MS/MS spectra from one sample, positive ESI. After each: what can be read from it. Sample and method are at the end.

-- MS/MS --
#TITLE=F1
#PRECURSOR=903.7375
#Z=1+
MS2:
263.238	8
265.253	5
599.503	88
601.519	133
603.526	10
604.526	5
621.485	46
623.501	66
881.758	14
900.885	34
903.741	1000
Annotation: Ion C57H100NaO6+, likely [M+Na]+ of C57H100O6; structure open. Eluted at 10.2 min.
Peak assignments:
- m/z 263.238 C18H31O+
- m/z 265.253 C18H33O+
- m/z 903.741 C57H100NaO6+ precursor

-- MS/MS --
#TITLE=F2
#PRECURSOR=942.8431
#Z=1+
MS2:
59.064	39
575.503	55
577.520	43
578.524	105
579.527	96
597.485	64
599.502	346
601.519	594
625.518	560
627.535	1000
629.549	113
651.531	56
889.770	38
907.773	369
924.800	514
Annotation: Ion C60H112NO6+, likely [M+NH4]+ of C60H108O6; structure open. Eluted at 10.3 min.
Peak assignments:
- m/z 575.503 C37H67O4+
- m/z 577.520 C37H69O4+
- m/z 599.502 C39H67O4+
- m/z 601.519 C39H69O4+
- m/z 627.535 C41H71O4+
- m/z 629.549 C41H73O4+

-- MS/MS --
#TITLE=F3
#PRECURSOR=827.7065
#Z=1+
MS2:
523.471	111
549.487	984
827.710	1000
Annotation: Tentative composition C51H96NaO6+. Eluted at 10.3 min.

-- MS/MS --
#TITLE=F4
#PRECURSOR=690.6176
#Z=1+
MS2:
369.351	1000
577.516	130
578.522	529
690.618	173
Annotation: CE 20:4, C47H76O2, [M+NH4]+; cholesteryl ester by its class-specific fragments. The chain is known only by its carbons and double bonds. Eluted at 10.6 min.
Peak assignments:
- m/z 369.351 C27H45+
- m/z 690.618 C47H80NO2+ precursor

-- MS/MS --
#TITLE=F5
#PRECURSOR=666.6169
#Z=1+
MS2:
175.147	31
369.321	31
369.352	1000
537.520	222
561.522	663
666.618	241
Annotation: Level 3: CE 18:2 | C45H76O2 | [M+NH4]+. Double-bond position and branching are not determined. Eluted at 10.7 min.
Peak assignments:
- m/z 369.352 C27H45+
- m/z 666.618 C45H80NO2+ precursor

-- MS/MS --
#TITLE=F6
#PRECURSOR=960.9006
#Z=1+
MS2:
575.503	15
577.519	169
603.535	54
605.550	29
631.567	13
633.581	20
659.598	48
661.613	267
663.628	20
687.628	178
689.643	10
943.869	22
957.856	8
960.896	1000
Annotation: Tentative composition C61H118NO6+. Eluted at 11.2 min.
Peak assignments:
- m/z 575.503 C37H67O4+
- m/z 577.519 C37H69O4+
- m/z 603.535 C39H71O4+
- m/z 605.550 C39H73O4+
- m/z 631.567 C41H75O4+
- m/z 633.581 C41H77O4+
- m/z 659.598 C43H79O4+
- m/z 661.613 C43H81O4+
- m/z 663.628 C43H83O4+
- m/z 687.628 C45H83O4+
- m/z 943.869 C61H115O6+ (loss of NH3)
- m/z 960.896 C61H118NO6+ precursor

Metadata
Species: Rattus norvegicus
Study design: Rats received bilateral rotator cuff tears of the supraspinatus muscle. Muscle lipidomes were profiled at 0, 10, 30 and 60 days after surgery to follow changes over time.
Preparation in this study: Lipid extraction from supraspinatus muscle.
Setting: left shoulder
Material: supraspinatus muscle
Health: rotator cuff tear
Time: 0 days after surgery
Title: Metabolomics Workbench ST000666 - GNPS - Rat Rotator Cuff Lipidomics
Repository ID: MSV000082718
